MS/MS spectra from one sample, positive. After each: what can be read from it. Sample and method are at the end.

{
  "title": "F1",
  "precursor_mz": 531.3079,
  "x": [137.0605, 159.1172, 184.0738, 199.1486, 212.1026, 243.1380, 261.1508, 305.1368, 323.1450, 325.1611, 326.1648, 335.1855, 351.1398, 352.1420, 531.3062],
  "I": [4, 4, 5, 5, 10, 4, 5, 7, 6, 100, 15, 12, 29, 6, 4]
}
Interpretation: No confident match or formula. RT 15.6 min.

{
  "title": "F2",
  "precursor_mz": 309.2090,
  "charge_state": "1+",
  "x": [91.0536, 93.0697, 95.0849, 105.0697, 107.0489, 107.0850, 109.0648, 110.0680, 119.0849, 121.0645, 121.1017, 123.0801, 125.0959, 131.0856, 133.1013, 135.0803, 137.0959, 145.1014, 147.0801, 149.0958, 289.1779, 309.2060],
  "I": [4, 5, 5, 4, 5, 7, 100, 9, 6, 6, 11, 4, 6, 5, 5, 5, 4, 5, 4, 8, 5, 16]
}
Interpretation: Ion formula C18H29O4+; adduct and structure open. (p = 0.98). RT 18.6 min.
Assigned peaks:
  309.2060 C18H29O4+ precursor
  149.0958 C10H13O+
  147.0801 C10H11O+
  145.1014 C11H13+
  137.0959 C9H13O+
  135.0803 C9H11O+
  133.1013 C10H13+
  131.0856 C10H11+
  125.0959 C8H13O+
  123.0801 C8H11O+
  121.1017 C9H13+
  121.0645 C8H9O+
  119.0849 C9H11+
  109.0648 C7H9O+
  107.0850 C8H11+
  107.0489 C7H7O+
  105.0697 C8H9+
  95.0849 C7H11+
  93.0697 C7H9+
  91.0536 C7H7+

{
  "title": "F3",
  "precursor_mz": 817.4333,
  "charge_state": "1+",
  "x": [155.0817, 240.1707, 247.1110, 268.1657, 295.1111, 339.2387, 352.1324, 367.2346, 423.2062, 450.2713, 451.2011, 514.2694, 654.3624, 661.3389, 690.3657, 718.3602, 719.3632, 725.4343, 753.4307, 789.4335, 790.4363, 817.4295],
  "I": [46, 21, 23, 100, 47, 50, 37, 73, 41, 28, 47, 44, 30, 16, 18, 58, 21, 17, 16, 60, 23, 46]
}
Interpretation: Ion C39H61N8O9S+, likely [M+H]+ of C39H60N8O9S; structure open. Likely class: Carboxylic acids and derivatives. (p = 0.96). RT 18.8 min.
Assigned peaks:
  817.4295 C39H61N8O9S+ precursor
  789.4335 C38H61N8O8S+ loss of CO
  718.3602 C34H52N7O8S+ loss of C5H9NO
  268.1657 C13H22N3O3+
  240.1707 C12H22N3O2+
  155.0817 C7H11N2O2+

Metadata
Source given for the study: freshwater phytoplankton environmental sample
Acquired on: impact
Preparation in this study: Freeze-dried plankton biomass (~20 mg) ground and extracted 3x with 75% MeOH, evaporated, dissolved in DMSO (4 mg/mL). UHPLC C18 Kinetex column, water/acetonitrile with 0.1% formic acid, Bruker Impact HD ESI-QTOF MS/MS.
Sample metadata: extract: 75% methanol in water; material: plankton net biomass from pond surface water; method: C18 reversed-phase, ESI positive, Bruker Impact HD QTOF; setting: eutrophic fishpond
Title: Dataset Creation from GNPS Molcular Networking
